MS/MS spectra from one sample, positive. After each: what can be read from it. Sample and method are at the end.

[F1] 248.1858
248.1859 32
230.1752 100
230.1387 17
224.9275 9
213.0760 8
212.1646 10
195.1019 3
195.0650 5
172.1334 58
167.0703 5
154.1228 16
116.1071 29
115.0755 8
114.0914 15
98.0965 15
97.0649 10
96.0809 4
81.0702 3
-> C12H26NO4+; most likely C12H25NO4 as [M+H]+. No structure assigned. Retention time: 55 s.
Candidates for C12H25NO4 [M+H]+, with the chance of each: 14% 6-[bis(2-hydroxypropyl)amino]hexanoic acid, CC(O)CN(CCCCCC(=O)O)CC(C)O; 86% not listed
Peaks: 248.1859: precursor; 230.1752: C12H24NO3+; 212.1646: C12H22NO2+; 172.1334: C9H18NO2+; 154.1228: C9H16NO+; 116.1071: C6H14NO+; 115.0755: C6H11O2+; 114.0914: C6H12NO+; 98.0965: C6H12N+; 97.0649: C6H9O+; 96.0809: C6H10N+

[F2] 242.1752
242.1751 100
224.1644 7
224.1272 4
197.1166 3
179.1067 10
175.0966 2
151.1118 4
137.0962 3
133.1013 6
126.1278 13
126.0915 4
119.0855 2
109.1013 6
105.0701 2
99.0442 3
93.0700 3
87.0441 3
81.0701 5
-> Composition C13H24NO3+; not identified further. Retention time: 43 s.
Peaks: 242.1751: precursor; 224.1644: C13H22NO2+; 197.1166: C11H17O3+; 179.1067: C11H15O2+; 126.1278: C8H16N+; 126.0915: C7H12NO+; 119.0855: C9H11+; 109.1013: C8H13+; 105.0701: C8H9+; 99.0442: C5H7O2+; 93.0700: C7H9+; 87.0441: C4H7O2+; 81.0701: C6H9+

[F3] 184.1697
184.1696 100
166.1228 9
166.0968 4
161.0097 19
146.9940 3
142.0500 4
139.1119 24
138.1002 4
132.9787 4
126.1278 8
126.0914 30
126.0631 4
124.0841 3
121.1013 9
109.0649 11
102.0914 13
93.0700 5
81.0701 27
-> Composition C11H22NO+; not identified further. Retention time: 48 s.
Peaks: 184.1696: precursor; 139.1119: C9H15O+; 126.1278: C8H16N+; 126.0914: C7H12NO+; 102.0914: C5H12NO+; 93.0700: C7H9+; 81.0701: C6H9+

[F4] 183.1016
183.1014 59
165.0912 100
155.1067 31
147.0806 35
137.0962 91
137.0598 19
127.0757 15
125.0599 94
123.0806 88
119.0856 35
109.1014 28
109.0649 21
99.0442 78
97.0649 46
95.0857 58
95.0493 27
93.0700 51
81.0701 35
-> Composition C10H15O3+; not identified further. Retention time: 4 s.
Peaks: 183.1014: precursor; 155.1067: C9H15O2+; 147.0806: C10H11O+; 137.0598: C8H9O2+; 119.0856: C9H11+; 109.1014: C8H13+; 109.0649: C7H9O+; 99.0442: C5H7O2+; 97.0649: C6H9O+; 95.0857: C7H11+; 95.0493: C6H7O+; 93.0700: C7H9+; 81.0701: C6H9+

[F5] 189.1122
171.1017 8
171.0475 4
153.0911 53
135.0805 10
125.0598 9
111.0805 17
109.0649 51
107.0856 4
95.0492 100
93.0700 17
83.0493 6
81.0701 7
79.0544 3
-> C9H17O4+; most likely C9H16O4 as [M+H]+. No structure assigned. Retention time: 60 s.
Peaks: 171.1017: C9H15O3+; 111.0805: C7H11O+; 109.0649: C7H9O+; 107.0856: C8H11+; 95.0492: C6H7O+; 93.0700: C7H9+; 83.0493: C5H7O+; 81.0701: C6H9+

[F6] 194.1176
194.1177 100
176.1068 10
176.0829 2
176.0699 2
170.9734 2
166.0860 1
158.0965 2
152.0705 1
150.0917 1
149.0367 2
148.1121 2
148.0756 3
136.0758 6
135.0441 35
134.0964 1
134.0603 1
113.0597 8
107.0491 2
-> C11H16NO2+; most likely C11H15NO2 as [M+H]+. No structure assigned. Retention time: 57 s.
Candidates for C11H15NO2 [M+H]+, with the chance of each: 13% 2-phenyl-2-(propylamino)acetic acid, CCCNC(C(=O)O)c1ccccc1; 7% 2-phenyl-2-(trimethylazaniumyl)acetate, C[N+](C)(C)C(C(=O)[O-])c1ccccc1; 80% not listed
Peaks: 194.1177: precursor; 176.1068: C11H14NO+; 158.0965: C11H12N+; 152.0705: C8H10NO2+; 148.1121: C10H14N+; 148.0756: C9H10NO+; 136.0758: C8H10NO+; 135.0441: C8H7O2+; 134.0603: C8H8NO+; 113.0597: C6H9O2+; 107.0491: C7H7O+

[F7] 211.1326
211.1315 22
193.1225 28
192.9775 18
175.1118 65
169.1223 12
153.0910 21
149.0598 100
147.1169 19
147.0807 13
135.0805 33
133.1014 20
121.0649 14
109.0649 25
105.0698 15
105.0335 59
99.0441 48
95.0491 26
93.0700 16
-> Composition C12H19O3+; not identified further. Retention time: 32 s.
Peaks: 211.1315: precursor; 193.1225: C12H17O2+; 175.1118: C12H15O+; 169.1223: C10H17O2+; 149.0598: C9H9O2+; 147.0807: C10H11O+; 109.0649: C7H9O+; 105.0698: C8H9+; 105.0335: C7H5O+; 99.0441: C5H7O2+; 95.0491: C6H7O+; 93.0700: C7H9+

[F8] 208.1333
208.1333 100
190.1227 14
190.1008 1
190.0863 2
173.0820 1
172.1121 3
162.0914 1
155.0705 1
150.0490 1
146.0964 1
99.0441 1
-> Composition C12H18NO2+; not identified further. Retention time: 55 s.
Peaks: 208.1333: precursor; 190.1227: C12H16NO+; 172.1121: C12H14N+; 162.0914: C10H12NO+; 146.0964: C10H12N+; 99.0441: C5H7O2+

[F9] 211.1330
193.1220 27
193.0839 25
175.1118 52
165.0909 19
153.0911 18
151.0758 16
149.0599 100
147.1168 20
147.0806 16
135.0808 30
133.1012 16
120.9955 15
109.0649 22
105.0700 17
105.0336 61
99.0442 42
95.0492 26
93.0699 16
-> Composition C12H19O3+; not identified further. Retention time: 53 s.
Peaks: 193.1220: C12H17O2+; 175.1118: C12H15O+; 151.0758: C9H11O2+; 149.0599: C9H9O2+; 147.0806: C10H11O+; 109.0649: C7H9O+; 105.0700: C8H9+; 105.0336: C7H5O+; 99.0442: C5H7O2+; 95.0492: C6H7O+; 93.0699: C7H9+

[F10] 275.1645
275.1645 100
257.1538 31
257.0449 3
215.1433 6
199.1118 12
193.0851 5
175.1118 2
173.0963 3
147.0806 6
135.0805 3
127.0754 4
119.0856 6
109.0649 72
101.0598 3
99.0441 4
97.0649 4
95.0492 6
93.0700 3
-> Composition C17H23O3+; not identified further. Retention time: 42 s.
Peaks: 275.1645: precursor; 257.1538: C17H21O2+; 215.1433: C15H19O+; 199.1118: C14H15O+; 193.0851: C11H13O3+; 173.0963: C12H13O+; 147.0806: C10H11O+; 119.0856: C9H11+; 109.0649: C7H9O+; 101.0598: C5H9O2+; 99.0441: C5H7O2+; 97.0649: C6H9O+; 95.0492: C6H7O+

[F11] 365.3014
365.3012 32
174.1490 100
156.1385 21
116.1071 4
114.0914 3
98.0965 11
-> C18H41N2O5+; most likely C18H40N2O5 as [M+H]+. No structure assigned. Class: Organonitrogen compounds. Retention time: 55 s.
Candidates for C18H40N2O5 [M+H]+, with the chance of each: 42% CC(O)CN(CC(C)O)CC(C)OC(C)CN(CC(C)O)CC(C)O; 8% CC(O)CN(CC(C)O)C(C)COCC(C)N(CC(C)O)CC(C)O (in silico); 50% not listed
Peaks: 365.3012: precursor; 174.1490: C9H20NO2+; 156.1385: C9H18NO+; 98.0965: C6H12N+

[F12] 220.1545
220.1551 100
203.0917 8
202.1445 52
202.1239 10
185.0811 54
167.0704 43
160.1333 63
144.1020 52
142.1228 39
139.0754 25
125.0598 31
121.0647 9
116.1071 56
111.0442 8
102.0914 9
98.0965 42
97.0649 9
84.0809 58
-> Composition C10H22NO4+; not identified further. Retention time: 59 s.
Peaks: 220.1551: precursor; 202.1445: C10H20NO3+; 160.1333: C8H18NO2+; 144.1020: C7H14NO2+; 142.1228: C8H16NO+; 139.0754: C8H11O2+; 116.1071: C6H14NO+; 111.0442: C6H7O2+; 102.0914: C5H12NO+; 98.0965: C6H12N+; 97.0649: C6H9O+; 84.0809: C5H10N+

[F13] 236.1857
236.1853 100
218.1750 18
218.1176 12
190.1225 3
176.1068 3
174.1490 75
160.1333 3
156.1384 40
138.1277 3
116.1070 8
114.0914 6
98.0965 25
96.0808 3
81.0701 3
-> C11H26NO4+; most likely C11H25NO4 as [M+H]+. No structure assigned. Retention time: 39 s.
Candidates for C11H25NO4 [M+H]+, with the chance of each: 38% CC(O)CN(CC(C)O)CC(C)OCCO; 62% not listed
Peaks: 236.1853: precursor; 218.1750: C11H24NO3+; 174.1490: C9H20NO2+; 156.1384: C9H18NO+; 138.1277: C9H16N+; 116.1070: C6H14NO+; 114.0914: C6H12NO+; 98.0965: C6H12N+; 81.0701: C6H9+

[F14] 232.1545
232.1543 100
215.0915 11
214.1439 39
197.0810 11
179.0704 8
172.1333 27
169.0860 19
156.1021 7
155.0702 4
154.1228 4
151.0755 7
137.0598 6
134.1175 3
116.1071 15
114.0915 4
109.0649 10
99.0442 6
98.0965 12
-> Composition C11H22NO4+; not identified further. Retention time: 58 s.
Peaks: 232.1543: precursor; 214.1439: C11H20NO3+; 172.1333: C9H18NO2+; 169.0860: C9H13O3+; 156.1021: C8H14NO2+; 155.0702: C8H11O3+; 154.1228: C9H16NO+; 151.0755: C9H11O2+; 137.0598: C8H9O2+; 134.1175: C6H16NO2+; 116.1071: C6H14NO+; 114.0915: C6H12NO+; 109.0649: C7H9O+; 99.0442: C5H7O2+; 98.0965: C6H12N+

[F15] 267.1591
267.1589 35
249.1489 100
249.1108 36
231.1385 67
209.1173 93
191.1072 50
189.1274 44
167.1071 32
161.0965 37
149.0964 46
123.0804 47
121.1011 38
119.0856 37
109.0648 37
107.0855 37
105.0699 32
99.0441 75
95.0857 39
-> Composition C15H23O4+; not identified further. Retention time: 3 s.
Peaks: 267.1589: precursor; 249.1489: C15H21O3+; 231.1385: C15H19O2+; 209.1173: C12H17O3+; 191.1072: C12H15O2+; 189.1274: C13H17O+; 161.0965: C11H13O+; 119.0856: C9H11+; 109.0648: C7H9O+; 107.0855: C8H11+; 105.0699: C8H9+; 99.0441: C5H7O2+; 95.0857: C7H11+

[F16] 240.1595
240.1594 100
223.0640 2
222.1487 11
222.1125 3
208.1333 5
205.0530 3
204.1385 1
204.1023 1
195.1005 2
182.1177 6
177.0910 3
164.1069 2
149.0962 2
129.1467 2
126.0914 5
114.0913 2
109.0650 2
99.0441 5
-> Best ion formula, uncertain: C13H22NO3+. Retention time: 39 s.
Peaks: 240.1594: precursor; 222.1487: C13H20NO2+; 208.1333: C12H18NO2+; 204.1385: C13H18NO+; 182.1177: C10H16NO2+; 177.0910: C11H13O2+; 164.1069: C10H14NO+; 126.0914: C7H12NO+; 114.0913: C6H12NO+; 109.0650: C7H9O+; 99.0441: C5H7O2+

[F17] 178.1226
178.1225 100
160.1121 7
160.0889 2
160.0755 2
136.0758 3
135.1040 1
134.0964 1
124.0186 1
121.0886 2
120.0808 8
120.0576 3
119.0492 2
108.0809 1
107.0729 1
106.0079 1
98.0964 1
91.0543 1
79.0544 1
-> C11H16NO+; most likely C11H15NO as [M+H]+. No structure assigned. Retention time: 39 s.
Candidates for C11H15NO [M+H]+, with the chance of each: 35% 4-(5-ethyl-2-pyridinyl)butan-2-one, CCc1ccc(CCC(C)=O)nc1; 65% not listed
Peaks: 178.1225: precursor; 160.1121: C11H14N+; 160.0889: C11H12O+•; 136.0758: C8H10NO+; 135.1040: C9H13N+•; 134.0964: C9H12N+; 120.0808: C8H10N+; 120.0576: C8H8O+•; 119.0492: C8H7O+; 108.0809: C7H10N+; 107.0729: C7H9N+•; 98.0964: C6H12N+; 91.0543: C7H7+; 79.0544: C6H7+

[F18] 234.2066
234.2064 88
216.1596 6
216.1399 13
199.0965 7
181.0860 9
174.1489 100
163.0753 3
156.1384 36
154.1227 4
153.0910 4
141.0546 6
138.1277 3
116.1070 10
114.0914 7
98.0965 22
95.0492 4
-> C12H28NO3+; most likely C12H27NO3 as [M+H]+. No structure assigned. Class: Organooxygen compounds. Retention time: 43 s.
Peaks: 234.2064: precursor; 174.1489: C9H20NO2+; 156.1384: C9H18NO+; 116.1070: C6H14NO+; 114.0914: C6H12NO+; 98.0965: C6H12N+

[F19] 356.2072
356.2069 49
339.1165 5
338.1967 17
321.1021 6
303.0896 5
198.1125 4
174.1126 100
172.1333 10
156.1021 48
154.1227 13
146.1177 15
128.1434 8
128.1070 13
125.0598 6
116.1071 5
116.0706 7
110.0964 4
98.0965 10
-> Best ion formula, uncertain: C18H30NO6+. Retention time: 42 s.
Peaks: 356.2069: precursor; 338.1967: C18H28NO5+; 198.1125: C10H16NO3+; 174.1126: C8H16NO3+; 172.1333: C9H18NO2+; 156.1021: C8H14NO2+; 154.1227: C9H16NO+; 146.1177: C7H16NO2+; 128.1434: C8H18N+; 128.1070: C7H14NO+; 116.1071: C6H14NO+; 116.0706: C5H10NO2+; 110.0964: C7H12N+; 98.0965: C6H12N+

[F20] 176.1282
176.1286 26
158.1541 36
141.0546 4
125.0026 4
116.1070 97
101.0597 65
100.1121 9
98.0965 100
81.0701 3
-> C8H18NO3+; most likely C8H17NO3 as [M+H]+. No structure assigned. Class: Carboxylic acids and derivatives. Retention time: 56 s.
Peaks: 176.1286: precursor; 116.1070: C6H14NO+; 101.0597: C5H9O2+; 100.1121: C6H14N+; 98.0965: C6H12N+

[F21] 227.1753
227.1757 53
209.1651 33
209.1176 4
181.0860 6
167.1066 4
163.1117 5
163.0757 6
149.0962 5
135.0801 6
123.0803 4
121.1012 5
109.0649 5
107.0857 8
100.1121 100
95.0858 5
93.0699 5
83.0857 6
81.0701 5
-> Best ion formula, uncertain: C12H23N2O2+. Retention time: 16 s.
Peaks: 227.1757: precursor; 209.1651: C12H21N2O+; 163.1117: C11H15O+; 109.0649: C7H9O+; 107.0857: C8H11+; 100.1121: C6H14N+; 95.0858: C7H11+; 93.0699: C7H9+; 83.0857: C6H11+; 81.0701: C6H9+

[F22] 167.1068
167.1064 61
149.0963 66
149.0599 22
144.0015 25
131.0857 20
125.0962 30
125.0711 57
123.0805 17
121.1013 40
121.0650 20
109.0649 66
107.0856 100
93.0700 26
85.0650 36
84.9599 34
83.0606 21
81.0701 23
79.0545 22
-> Composition C10H15O2+; not identified further. Retention time: 52 s.
Peaks: 109.0649: C7H9O+; 107.0856: C8H11+; 93.0700: C7H9+; 85.0650: C5H9O+; 81.0701: C6H9+; 79.0545: C6H7+

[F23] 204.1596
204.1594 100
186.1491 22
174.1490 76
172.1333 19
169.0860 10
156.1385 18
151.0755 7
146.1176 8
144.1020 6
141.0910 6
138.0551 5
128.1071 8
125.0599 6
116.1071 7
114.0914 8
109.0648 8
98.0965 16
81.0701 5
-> Composition C10H22NO3+; not identified further. Retention time: 55 s.
Peaks: 204.1594: precursor; 186.1491: C10H20NO2+; 174.1490: C9H20NO2+; 172.1333: C9H18NO2+; 156.1385: C9H18NO+; 146.1176: C7H16NO2+; 144.1020: C7H14NO2+; 141.0910: C8H13O2+; 128.1071: C7H14NO+; 116.1071: C6H14NO+; 114.0914: C6H12NO+; 109.0648: C7H9O+; 98.0965: C6H12N+; 81.0701: C6H9+

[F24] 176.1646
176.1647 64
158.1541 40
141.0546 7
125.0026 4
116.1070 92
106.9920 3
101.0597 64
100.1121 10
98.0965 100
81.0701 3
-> C9H22NO2+; most likely C9H21NO2 as [M+H]+. No structure assigned. Class: Organonitrogen compounds. Retention time: 56 s.
Candidates for C9H21NO2 [M+H]+, with the chance of each: 13% 1-[2-hydroxypropyl(propyl)amino]propan-2-ol, CCCN(CC(C)O)CC(C)O; 87% not listed
Peaks: 176.1647: precursor; 158.1541: C9H20NO+; 116.1070: C6H14NO+; 100.1121: C6H14N+; 98.0965: C6H12N+

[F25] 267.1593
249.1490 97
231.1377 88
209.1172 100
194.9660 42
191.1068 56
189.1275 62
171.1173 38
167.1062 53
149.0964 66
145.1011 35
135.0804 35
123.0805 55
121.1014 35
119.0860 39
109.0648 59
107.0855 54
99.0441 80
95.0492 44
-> Composition C15H23O4+; not identified further. Retention time: 52 s.
Peaks: 249.1490: C15H21O3+; 231.1377: C15H19O2+; 209.1172: C12H17O3+; 191.1068: C12H15O2+; 189.1275: C13H17O+; 171.1173: C13H15+; 119.0860: C9H11+; 109.0648: C7H9O+; 107.0855: C8H11+; 99.0441: C5H7O2+; 95.0492: C6H7O+

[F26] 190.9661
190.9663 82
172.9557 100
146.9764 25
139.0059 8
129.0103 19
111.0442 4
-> C7H5Cl2O2+; most likely C7H4Cl2O2 as [M+H]+. No structure assigned. Class: Benzene and substituted derivatives. Retention time: 3 s.
Candidates for C7H4Cl2O2 [M+H]+, with the chance of each: 30% 2,4-Dichlorobenzoic acid, O=C(O)c1ccc(Cl)cc1Cl; 10% 2,6-dichlorobenzoic acid, O=C(O)c1c(Cl)cccc1Cl; 9% 2,5-dichlorobenzoic acid, O=C(O)c1cc(Cl)ccc1Cl; 5% 3,4-dichlorobenzoic acid, O=C(O)c1ccc(Cl)c(Cl)c1; 5% 2,3-dichlorobenzoic acid, O=C(O)c1cccc(Cl)c1Cl; 41% not listed
Peaks: 190.9663: precursor; 172.9557: C7H3Cl2O+; 146.9764: C6H5Cl2+

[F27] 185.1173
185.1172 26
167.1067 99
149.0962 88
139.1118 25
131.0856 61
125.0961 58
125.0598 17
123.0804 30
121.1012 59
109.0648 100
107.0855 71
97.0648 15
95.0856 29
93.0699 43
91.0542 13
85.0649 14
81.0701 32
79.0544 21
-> C10H17O3+; most likely C10H16O3 as [M+H]+. No structure assigned. Retention time: 59 s.
Candidates for C10H16O3 [M+H]+, with the chance of each: 14% 3-isopropenyl-6-oxoheptanoic acid, C=C(C)C(CCC(C)=O)CC(=O)O; 86% not listed
Peaks: 185.1172: precursor; 139.1118: C9H15O+; 109.0648: C7H9O+; 107.0855: C8H11+; 97.0648: C6H9O+; 95.0856: C7H11+; 93.0699: C7H9+; 91.0542: C7H7+; 85.0649: C5H9O+; 81.0701: C6H9+; 79.0544: C6H7+

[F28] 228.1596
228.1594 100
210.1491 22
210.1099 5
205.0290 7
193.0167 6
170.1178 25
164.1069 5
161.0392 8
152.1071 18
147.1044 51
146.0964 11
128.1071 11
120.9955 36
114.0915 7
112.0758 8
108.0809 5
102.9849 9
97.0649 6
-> Composition C12H22NO3+; not identified further. Another ion of the same compound would help confirm this. Retention time: 60 s.
Peaks: 228.1594: precursor; 210.1491: C12H20NO2+; 170.1178: C9H16NO2+; 164.1069: C10H14NO+; 152.1071: C9H14NO+; 97.0649: C6H9O+

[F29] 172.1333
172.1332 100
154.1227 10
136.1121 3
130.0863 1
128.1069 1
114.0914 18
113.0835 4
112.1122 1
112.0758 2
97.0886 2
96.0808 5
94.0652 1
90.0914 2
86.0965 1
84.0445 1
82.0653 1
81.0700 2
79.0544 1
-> Composition C9H18NO2+; not identified further. Retention time: 45 s.
Peaks: 172.1332: precursor; 154.1227: C9H16NO+; 136.1121: C9H14N+; 130.0863: C6H12NO2+; 128.1069: C7H14NO+; 114.0914: C6H12NO+; 112.1122: C7H14N+; 112.0758: C6H10NO+; 96.0808: C6H10N+; 94.0652: C6H8N+; 90.0914: C4H12NO+; 84.0445: C4H6NO+; 82.0653: C5H8N+; 81.0700: C6H9+; 79.0544: C6H7+

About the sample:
Source given for the study: environmental samples
MS platform: Q Exactive
Study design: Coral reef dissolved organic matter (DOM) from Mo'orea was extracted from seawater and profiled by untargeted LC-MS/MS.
Material: seawater DOM (PPL extract)
Method: Q Exactive LC-MS/MS, PPL extract
Setting: coral reef, Mo'orea
Data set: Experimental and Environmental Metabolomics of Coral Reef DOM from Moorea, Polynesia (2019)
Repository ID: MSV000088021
